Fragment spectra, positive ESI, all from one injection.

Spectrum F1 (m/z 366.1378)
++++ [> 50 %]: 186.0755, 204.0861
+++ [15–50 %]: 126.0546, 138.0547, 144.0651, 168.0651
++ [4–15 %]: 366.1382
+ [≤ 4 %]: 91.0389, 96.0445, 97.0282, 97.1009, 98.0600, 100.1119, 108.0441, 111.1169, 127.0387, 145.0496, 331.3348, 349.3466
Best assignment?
Composition C14H24NO10+; not identified further. Class: Organooxygen compounds. RT = 45.7 min.
Peaks:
- 366.1382: C14H24NO10+ (precursor)
- 204.0861: C8H14NO5+
- 186.0755: C8H12NO4+
- 168.0651: C8H10NO3+
- 144.0651: C6H10NO3+
- 138.0547: C7H8NO2+
- 126.0546: C6H8NO2+

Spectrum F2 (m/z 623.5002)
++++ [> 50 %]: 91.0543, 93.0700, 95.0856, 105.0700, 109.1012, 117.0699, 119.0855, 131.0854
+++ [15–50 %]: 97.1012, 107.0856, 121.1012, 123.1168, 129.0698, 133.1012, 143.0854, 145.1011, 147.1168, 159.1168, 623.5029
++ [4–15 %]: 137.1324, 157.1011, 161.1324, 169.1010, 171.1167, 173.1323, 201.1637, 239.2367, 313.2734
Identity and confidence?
Composition C41H67O4+; not identified further. Class: Glycerolipids. RT = 51.7 min.
Peaks:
- 623.5029: C41H67O4+ (precursor)
- 313.2734: C19H37O3+
- 239.2367: C16H31O+
- 201.1637: C15H21+
- 173.1323: C13H17+
- 171.1167: C13H15+
- 169.1010: C13H13+
- 161.1324: C12H17+
- 159.1168: C12H15+
- 157.1011: C12H13+
- 147.1168: C11H15+
- 145.1011: C11H13+
- 143.0854: C11H11+
- 137.1324: C10H17+
- 133.1012: C10H13+
- 131.0854: C10H11+
- 129.0698: C10H9+
- 123.1168: C9H15+
- 121.1012: C9H13+
- 119.0855: C9H11+
- 117.0699: C9H9+
- 109.1012: C8H13+
- 107.0856: C8H11+
- 105.0700: C8H9+
- 97.1012: C7H13+
- 95.0856: C7H11+
- 93.0700: C7H9+
- 91.0543: C7H7+

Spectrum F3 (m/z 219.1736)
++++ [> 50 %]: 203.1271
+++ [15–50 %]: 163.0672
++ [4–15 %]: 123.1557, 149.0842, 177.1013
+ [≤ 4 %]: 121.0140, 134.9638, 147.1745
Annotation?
No annotation. RT = 43.2 min

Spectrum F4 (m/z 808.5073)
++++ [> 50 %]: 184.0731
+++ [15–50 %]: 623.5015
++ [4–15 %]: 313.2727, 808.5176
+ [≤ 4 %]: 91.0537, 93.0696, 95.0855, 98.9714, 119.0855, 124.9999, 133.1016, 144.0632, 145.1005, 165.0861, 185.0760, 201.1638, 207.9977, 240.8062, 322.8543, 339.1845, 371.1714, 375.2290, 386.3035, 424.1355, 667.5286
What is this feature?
C44H75NO10P+; most likely C44H74NO10P as [M+H]+. No structure assigned. Class: Glycerophospholipids. RT = 44.7 min.
Peaks:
- 808.5176: C44H75NO10P+ (precursor)
- 313.2727: C19H37O3+
- 184.0731: C5H15NO4P+

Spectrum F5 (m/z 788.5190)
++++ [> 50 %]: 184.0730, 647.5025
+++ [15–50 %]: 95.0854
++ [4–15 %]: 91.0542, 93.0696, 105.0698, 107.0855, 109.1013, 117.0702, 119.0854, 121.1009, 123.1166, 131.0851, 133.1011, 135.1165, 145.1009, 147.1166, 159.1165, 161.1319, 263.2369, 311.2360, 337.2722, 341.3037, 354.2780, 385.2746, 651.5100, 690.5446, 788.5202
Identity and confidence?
Composition C45H75NO8P+; not identified further. Class: Glycerophospholipids. RT = 49.0 min.
Peaks:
- 788.5202: C45H75NO8P+ (precursor)
- 690.5446: C45H72NO4+
- 651.5100: C39H72O5P+
- 647.5025: C43H67O4+
- 385.2746: C25H37O3+
- 341.3037: C21H41O3+
- 337.2722: C21H37O3+
- 263.2369: C18H31O+
- 184.0730: C5H15NO4P+
- 161.1319: C12H17+
- 159.1165: C12H15+
- 147.1166: C11H15+
- 145.1009: C11H13+
- 135.1165: C10H15+
- 133.1011: C10H13+
- 131.0851: C10H11+
- 123.1166: C9H15+
- 121.1009: C9H13+
- 119.0854: C9H11+
- 117.0702: C9H9+
- 109.1013: C8H13+
- 107.0855: C8H11+
- 105.0698: C8H9+
- 95.0854: C7H11+
- 93.0696: C7H9+
- 91.0542: C7H7+

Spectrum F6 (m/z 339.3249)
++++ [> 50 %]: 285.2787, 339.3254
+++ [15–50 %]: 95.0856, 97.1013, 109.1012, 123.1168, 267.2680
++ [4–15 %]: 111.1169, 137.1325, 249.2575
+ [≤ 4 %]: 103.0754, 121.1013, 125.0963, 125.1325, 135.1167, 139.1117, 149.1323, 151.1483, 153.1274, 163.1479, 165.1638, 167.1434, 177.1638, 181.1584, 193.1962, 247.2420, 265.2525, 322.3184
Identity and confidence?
Composition C22H43O2+; not identified further. RT = 39.2 min.
Peaks:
- 339.3254: C22H43O2+ (precursor)
- 285.2787: C18H37O2+
- 267.2680: C18H35O+
- 249.2575: C18H33+
- 151.1483: C11H19+
- 137.1325: C10H17+
- 123.1168: C9H15+
- 111.1169: C8H15+
- 109.1012: C8H13+
- 103.0754: C5H11O2+
- 97.1013: C7H13+
- 95.0856: C7H11+

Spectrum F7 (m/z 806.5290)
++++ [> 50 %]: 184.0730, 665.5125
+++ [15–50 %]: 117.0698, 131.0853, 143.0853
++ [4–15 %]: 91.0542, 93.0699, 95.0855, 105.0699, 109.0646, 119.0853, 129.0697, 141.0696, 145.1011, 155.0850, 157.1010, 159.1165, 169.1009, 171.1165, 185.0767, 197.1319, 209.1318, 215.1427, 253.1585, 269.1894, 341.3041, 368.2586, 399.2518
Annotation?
Composition C45H77NO9P+; not identified further. Class: Glycerophospholipids. RT = 42.6 min.
Peaks:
- 665.5125: C43H69O5+
- 368.2586: C24H34NO2+
- 341.3041: C21H41O3+
- 269.1894: C19H25O+
- 253.1585: C18H21O+
- 215.1427: C15H19O+
- 209.1318: C16H17+
- 197.1319: C15H17+
- 184.0730: C5H15NO4P+
- 171.1165: C13H15+
- 169.1009: C13H13+
- 159.1165: C12H15+
- 157.1010: C12H13+
- 155.0850: C12H11+
- 145.1011: C11H13+
- 143.0853: C11H11+
- 141.0696: C11H9+
- 131.0853: C10H11+
- 129.0697: C10H9+
- 119.0853: C9H11+
- 117.0698: C9H9+
- 109.0646: C7H9O+
- 105.0699: C8H9+
- 95.0855: C7H11+
- 93.0699: C7H9+
- 91.0542: C7H7+

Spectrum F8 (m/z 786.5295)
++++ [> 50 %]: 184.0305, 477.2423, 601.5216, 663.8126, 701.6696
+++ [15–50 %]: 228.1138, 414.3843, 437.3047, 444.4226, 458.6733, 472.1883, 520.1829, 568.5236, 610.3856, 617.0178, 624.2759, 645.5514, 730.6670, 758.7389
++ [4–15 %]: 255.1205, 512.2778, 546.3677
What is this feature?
Fragments are those of a phosphatidylserine. Mass fits PS 36:3, C42H76NO10P, as [M+H]+. Sum composition; the individual chains are not resolved. RT = 43.6 min.
Peaks:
- 610.3856: C33H57NO7P+
- 601.5216: C39H69O4+
- 512.2778: C26H43NO7P+
- 437.3047: C25H44NO3P+•

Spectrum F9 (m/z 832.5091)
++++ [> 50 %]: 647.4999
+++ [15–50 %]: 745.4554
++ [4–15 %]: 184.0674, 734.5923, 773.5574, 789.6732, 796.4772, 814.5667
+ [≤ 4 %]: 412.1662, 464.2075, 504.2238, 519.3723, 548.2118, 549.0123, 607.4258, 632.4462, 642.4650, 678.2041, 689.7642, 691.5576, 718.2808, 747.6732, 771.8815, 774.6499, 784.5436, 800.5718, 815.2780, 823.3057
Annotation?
Level 3: PS 40:8 | C46H74NO10P | [M+H]+. RT = 39.7 min

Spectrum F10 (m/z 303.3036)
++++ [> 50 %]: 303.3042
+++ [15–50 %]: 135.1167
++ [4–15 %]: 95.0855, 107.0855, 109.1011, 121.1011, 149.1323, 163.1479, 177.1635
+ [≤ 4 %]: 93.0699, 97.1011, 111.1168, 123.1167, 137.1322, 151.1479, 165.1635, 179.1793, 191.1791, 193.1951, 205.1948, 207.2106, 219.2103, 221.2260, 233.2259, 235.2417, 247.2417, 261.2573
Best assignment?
Composition C22H39+; not identified further. RT = 36.4 min.
Chance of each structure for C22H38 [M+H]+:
- CCC=CCC=CCC=CCC=CCCCCCCCCC (in silico) (0.11)
- not listed (0.89)
Peaks:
- 303.3042: C22H39+ (precursor)
- 261.2573: C19H33+
- 247.2417: C18H31+
- 233.2259: C17H29+
- 221.2260: C16H29+
- 219.2103: C16H27+
- 207.2106: C15H27+
- 205.1948: C15H25+
- 193.1951: C14H25+
- 191.1791: C14H23+
- 177.1635: C13H21+
- 165.1635: C12H21+
- 163.1479: C12H19+
- 151.1479: C11H19+
- 149.1323: C11H17+
- 137.1322: C10H17+
- 135.1167: C10H15+
- 123.1167: C9H15+
- 121.1011: C9H13+
- 111.1168: C8H15+
- 109.1011: C8H13+
- 107.0855: C8H11+
- 97.1011: C7H13+
- 95.0855: C7H11+
- 93.0699: C7H9+

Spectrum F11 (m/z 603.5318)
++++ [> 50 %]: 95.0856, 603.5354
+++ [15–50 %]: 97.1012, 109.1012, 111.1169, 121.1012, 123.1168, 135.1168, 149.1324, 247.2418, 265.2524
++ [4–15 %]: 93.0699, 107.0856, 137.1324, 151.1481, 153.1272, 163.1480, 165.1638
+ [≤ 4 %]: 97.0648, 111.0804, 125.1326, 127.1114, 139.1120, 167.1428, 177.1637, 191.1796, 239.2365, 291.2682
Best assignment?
Composition C39H71O4+; not identified further. Class: Glycerolipids. RT = 50.7 min.
Peaks:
- 603.5354: C39H71O4+ (precursor)
- 291.2682: C20H35O+
- 265.2524: C18H33O+
- 247.2418: C18H31+
- 191.1796: C14H23+
- 177.1637: C13H21+
- 165.1638: C12H21+
- 163.1480: C12H19+
- 153.1272: C10H17O+
- 151.1481: C11H19+
- 149.1324: C11H17+
- 139.1120: C9H15O+
- 137.1324: C10H17+
- 135.1168: C10H15+
- 125.1326: C9H17+
- 123.1168: C9H15+
- 121.1012: C9H13+
- 111.1169: C8H15+
- 111.0804: C7H11O+
- 109.1012: C8H13+
- 107.0856: C8H11+
- 97.1012: C7H13+
- 97.0648: C6H9O+
- 95.0856: C7H11+
- 93.0699: C7H9+

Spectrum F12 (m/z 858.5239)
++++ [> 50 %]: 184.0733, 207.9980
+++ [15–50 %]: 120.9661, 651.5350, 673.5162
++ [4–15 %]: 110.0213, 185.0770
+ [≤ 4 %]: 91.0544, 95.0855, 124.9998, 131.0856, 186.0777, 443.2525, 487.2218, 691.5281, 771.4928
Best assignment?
C46H78NNaO10P+; most likely C46H78NO10P as [M+Na]+. No structure assigned. Class: Glycerophospholipids. RT = 48.9 min.
Peaks:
- 207.9980: C3H8NNaO6P+
- 110.0213: C3H5NNaO2+

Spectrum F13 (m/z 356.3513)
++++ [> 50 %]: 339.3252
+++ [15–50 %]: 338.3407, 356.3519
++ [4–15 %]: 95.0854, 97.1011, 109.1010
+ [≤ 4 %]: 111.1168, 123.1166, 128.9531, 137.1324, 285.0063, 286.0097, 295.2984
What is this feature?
Level 3: C22H45NO2 | [M+H]+ | Arachidoyl Ethanolamide or isomer | CCCCCCCCCCCCCCCCCCCC(=O)NCCO Shorthand NAE 20:0. Chain isomers are possible. Belongs to Organic nitrogen compounds > Organonitrogen compounds. RT = 34.2 min.
Peaks:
- 356.3519: C22H46NO2+ (precursor)
- 339.3252: C22H43O2+
- 338.3407: C22H44NO+
- 295.2984: C20H39O+
- 109.1010: C8H13+
- 97.1011: C7H13+
- 95.0854: C7H11+

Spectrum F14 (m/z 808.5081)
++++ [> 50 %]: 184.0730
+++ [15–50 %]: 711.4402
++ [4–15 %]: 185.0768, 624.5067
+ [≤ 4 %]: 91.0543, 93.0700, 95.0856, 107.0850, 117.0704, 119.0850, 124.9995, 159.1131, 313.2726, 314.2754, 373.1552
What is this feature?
C44H75NO10P+; most likely C44H74NO10P as [M+H]+. No structure assigned. Class: Glycerophospholipids. RT = 44.2 min.
Peaks:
- 711.4402: C42H64O7P+
- 184.0730: C5H15NO4P+

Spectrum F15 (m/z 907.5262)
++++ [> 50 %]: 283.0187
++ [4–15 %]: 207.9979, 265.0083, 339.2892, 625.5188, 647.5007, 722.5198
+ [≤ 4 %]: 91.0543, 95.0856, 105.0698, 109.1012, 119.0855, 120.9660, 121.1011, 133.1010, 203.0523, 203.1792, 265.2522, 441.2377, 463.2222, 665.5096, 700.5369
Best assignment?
C47H81NaO13P+; most likely C47H81O13P as [M+Na]+. No structure assigned. Class: Glycerophospholipids. RT = 44.6 min.
Peaks:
- 339.2892: C21H39O3+
- 283.0187: C6H13NaO9P+
- 265.0083: C6H11NaO8P+

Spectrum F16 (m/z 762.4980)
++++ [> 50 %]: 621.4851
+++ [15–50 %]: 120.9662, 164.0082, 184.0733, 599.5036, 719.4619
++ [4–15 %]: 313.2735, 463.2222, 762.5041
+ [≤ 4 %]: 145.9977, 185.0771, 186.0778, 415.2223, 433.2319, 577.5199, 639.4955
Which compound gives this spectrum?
Composition C41H74NNaO8P+; not identified further. Class: Glycerophospholipids. RT = 52.7 min.
Peaks:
- 762.5041: C41H74NNaO8P+ (precursor)
- 719.4619: C39H69NaO8P+
- 463.2222: C23H37NaO6P+
- 313.2735: C19H37O3+
- 164.0082: C2H8NNaO4P+

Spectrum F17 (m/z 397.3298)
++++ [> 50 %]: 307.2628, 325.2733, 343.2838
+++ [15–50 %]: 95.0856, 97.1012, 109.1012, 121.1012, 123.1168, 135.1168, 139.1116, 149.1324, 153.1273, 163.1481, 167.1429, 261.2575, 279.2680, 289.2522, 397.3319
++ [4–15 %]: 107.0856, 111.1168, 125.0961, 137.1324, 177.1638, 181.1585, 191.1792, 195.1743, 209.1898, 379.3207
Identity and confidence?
Composition C24H45O4+; not identified further. RT = 37.9 min.
Chance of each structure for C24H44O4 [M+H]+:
- 1,6-dioxacyclohexacosane-7,26-dione, O=C1CCCCCCCCCCCCCCCCCCC(=O)OCCCCO1 (0.11)
- not listed (0.89)
Peaks:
- 397.3319: C24H45O4+ (precursor)
- 379.3207: C24H43O3+
- 343.2838: C20H39O4+
- 325.2733: C20H37O3+
- 307.2628: C20H35O2+
- 279.2680: C19H35O+
- 261.2575: C19H33+
- 209.1898: C14H25O+
- 195.1743: C13H23O+
- 191.1792: C14H23+
- 181.1585: C12H21O+
- 177.1638: C13H21+
- 167.1429: C11H19O+
- 163.1481: C12H19+
- 153.1273: C10H17O+
- 149.1324: C11H17+
- 139.1116: C9H15O+
- 137.1324: C10H17+
- 135.1168: C10H15+
- 125.0961: C8H13O+
- 123.1168: C9H15+
- 121.1012: C9H13+
- 111.1168: C8H15+
- 109.1012: C8H13+
- 107.0856: C8H11+
- 97.1012: C7H13+
- 95.0856: C7H11+

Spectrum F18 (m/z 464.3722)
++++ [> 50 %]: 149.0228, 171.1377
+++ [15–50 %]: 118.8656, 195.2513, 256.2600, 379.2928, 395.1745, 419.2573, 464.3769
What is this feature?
Composition C28H50NO4+; not identified further. Class: Benzene and substituted derivatives. RT = 37.8 min.
Chance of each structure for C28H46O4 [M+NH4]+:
- Didecyl phthalate, CCCCCCCCCCOC(=O)c1ccccc1C(=O)OCCCCCCCCCC (0.29)
- not listed (0.71)
Peaks:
- 464.3769: C28H50NO4+ (precursor)
- 171.1377: C10H19O2+
- 149.0228: C8H5O3+

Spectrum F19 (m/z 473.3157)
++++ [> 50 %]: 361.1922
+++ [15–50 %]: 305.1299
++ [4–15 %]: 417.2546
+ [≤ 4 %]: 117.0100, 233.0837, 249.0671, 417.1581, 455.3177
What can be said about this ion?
C29H46O3P+; most likely C29H45O3P as [M+H]+. No structure assigned. Class: Benzene and substituted derivatives. RT = 35.6 min.
Chance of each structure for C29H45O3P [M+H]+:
- CC(C)(C)c1ccc(OP(C)(=O)Oc2ccc(C(C)(C)C)cc2C(C)(C)C)c(C(C)(C)C)c1 (0.25)
- bis(2,4-ditert-butylphenyl) methyl phosphite, COP(Oc1ccc(C(C)(C)C)cc1C(C)(C)C)Oc1ccc(C(C)(C)C)cc1C(C)(C)C (0.14)
- Cc1cc(C(C)(C)C)c(OP(O)Oc2ccc(C(C)(C)C)cc2C(C)(C)C)c(C(C)(C)C)c1 (0.11)
- not listed (0.50)
Peaks:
- 417.2546: C25H38O3P+
- 361.1922: C21H30O3P+
- 305.1299: C17H22O3P+

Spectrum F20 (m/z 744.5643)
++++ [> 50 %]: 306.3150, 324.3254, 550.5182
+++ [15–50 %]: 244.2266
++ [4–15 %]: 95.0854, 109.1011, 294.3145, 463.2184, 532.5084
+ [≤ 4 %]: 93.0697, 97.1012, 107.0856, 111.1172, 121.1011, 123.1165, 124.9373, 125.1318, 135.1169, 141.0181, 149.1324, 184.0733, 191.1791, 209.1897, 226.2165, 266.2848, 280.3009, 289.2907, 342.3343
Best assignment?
C41H78NO10+; most likely C41H77NO10 as [M+H]+. No structure assigned. Class: Sphingolipids. RT = 38.4 min.
Chance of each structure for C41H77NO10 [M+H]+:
- CCCCCCCCCCCCC(O)C(=O)NC(COC1OC(C(=O)O)C(O)C(O)C1O)C(O)CCCCCCCCCC1CC1CCCCCC (0.50)
- not listed (0.50)
Peaks:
- 550.5182: C35H68NO3+
- 532.5084: C35H66NO2+
- 324.3254: C21H42NO+
- 306.3150: C21H40N+
- 294.3145: C20H40N+
- 244.2266: C14H30NO2+
- 109.1011: C8H13+
- 95.0854: C7H11+

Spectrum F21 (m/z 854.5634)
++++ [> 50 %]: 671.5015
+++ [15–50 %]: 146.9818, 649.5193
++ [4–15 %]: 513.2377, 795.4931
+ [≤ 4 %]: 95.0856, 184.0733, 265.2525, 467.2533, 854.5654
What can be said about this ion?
C48H82NNaO8P+; most likely C48H82NO8P as [M+Na]+. No structure assigned. Class: Glycerophospholipids. RT = 51.0 min.
Peaks:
- 854.5654: C48H82NNaO8P+ (precursor)
- 795.4931: C45H73NaO8P+
- 513.2377: C27H39NaO6P+
- 146.9818: C2H5NaO4P+

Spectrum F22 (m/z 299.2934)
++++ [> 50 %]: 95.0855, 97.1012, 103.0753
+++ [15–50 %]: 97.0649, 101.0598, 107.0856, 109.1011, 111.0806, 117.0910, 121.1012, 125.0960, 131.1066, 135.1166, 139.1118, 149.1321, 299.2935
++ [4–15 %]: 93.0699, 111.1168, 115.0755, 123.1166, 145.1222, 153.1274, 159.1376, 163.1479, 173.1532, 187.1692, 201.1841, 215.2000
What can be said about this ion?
Level 3: related to the [M+H]+ ion of Methyl hexadecanoate, CCCCCCCCCCCCCCCC(=O)OC, with +C2H4 (+28.0313 Da). 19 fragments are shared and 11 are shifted. Likely C19H38O2, observed as [M+H]+. Likely change: C2H4 more (chain two carbons longer, or two methyls). The formula is firmer than the structure. RT = 44.0 min.
Peaks:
- 299.2935: C19H39O2+ (precursor)
- 215.2000: C13H27O2+
- 201.1841: C12H25O2+
- 187.1692: C11H23O2+
- 173.1532: C10H21O2+
- 163.1479: C12H19+
- 159.1376: C9H19O2+
- 153.1274: C10H17O+
- 149.1321: C11H17+
- 145.1222: C8H17O2+
- 139.1118: C9H15O+
- 135.1166: C10H15+
- 131.1066: C7H15O2+
- 125.0960: C8H13O+
- 123.1166: C9H15+
- 121.1012: C9H13+
- 117.0910: C6H13O2+
- 115.0755: C6H11O2+
- 111.1168: C8H15+
- 111.0806: C7H11O+
- 109.1011: C8H13+
- 107.0856: C8H11+
- 103.0753: C5H11O2+
- 101.0598: C5H9O2+
- 97.1012: C7H13+
- 97.0649: C6H9O+
- 95.0855: C7H11+
- 93.0699: C7H9+

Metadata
Organism or sample type: Mus musculus
Acquired on: LTQ Orbitrap Velos
Preparation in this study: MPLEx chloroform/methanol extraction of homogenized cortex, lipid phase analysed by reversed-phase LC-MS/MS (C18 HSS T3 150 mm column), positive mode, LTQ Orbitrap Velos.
Treatment: West Nile virus E218A mutant
Strain: C57BL/6J
Material: brain cortex
Time: 6 days
Method: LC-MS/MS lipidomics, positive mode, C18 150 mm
Extract: MPLEx chloroform/methanol, lipid phase
Dataset: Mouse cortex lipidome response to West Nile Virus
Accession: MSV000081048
